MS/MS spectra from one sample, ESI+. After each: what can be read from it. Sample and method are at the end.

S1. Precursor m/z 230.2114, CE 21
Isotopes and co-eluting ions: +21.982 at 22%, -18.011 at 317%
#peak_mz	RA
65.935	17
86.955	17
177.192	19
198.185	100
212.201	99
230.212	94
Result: The ion is C13H28NO2+. Observed at 22.7 min.

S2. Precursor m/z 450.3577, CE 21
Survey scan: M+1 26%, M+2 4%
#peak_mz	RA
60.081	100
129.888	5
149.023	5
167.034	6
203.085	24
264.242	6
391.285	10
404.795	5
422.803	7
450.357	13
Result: Fragment formulas: 391.285 C24H39O4+, 167.034 C8H7O4+, 60.081 C3H10N+. The ion is C27H48NO4+. Observed at 22.7 min.

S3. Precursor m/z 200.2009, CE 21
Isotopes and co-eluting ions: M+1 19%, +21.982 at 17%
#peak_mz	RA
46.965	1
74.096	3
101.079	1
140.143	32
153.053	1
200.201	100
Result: Fragment formulas: 140.143 C9H18N+, 74.096 C4H12N+. The ion is C12H26NO+. Observed at 22.8 min.

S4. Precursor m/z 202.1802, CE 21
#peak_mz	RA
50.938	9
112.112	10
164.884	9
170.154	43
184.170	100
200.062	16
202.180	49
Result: Ion C11H24NO2+, likely [M+H]+ of C11H23NO2; structure open. Observed at 22.8 min.
Possible structures for C11H23NO2 [M+H]+ (probability): 11-aminoundecanoicacid, NCCCCCCCCCCC(=O)O, p=0.11; something else, p=0.89

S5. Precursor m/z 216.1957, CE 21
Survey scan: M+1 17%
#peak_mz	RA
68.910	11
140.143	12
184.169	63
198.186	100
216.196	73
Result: The ion is C12H26NO2+. Observed at 22.7 min.

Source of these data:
Sample origin: Homo sapiens; human cytomegalovirus
Instrument: Thermo Orbitrap Exploris 240
Study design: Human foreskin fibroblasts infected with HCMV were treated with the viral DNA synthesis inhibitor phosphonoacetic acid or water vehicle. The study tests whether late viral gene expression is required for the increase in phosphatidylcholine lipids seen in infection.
Sample metadata: strain: primary human foreskin fibroblasts (HFF); method: positive mode, reversed phase C18; time: 72 hours post infection; treatment: HCMV infection with vehicle (water); material: cultured primary fibroblast cells
Data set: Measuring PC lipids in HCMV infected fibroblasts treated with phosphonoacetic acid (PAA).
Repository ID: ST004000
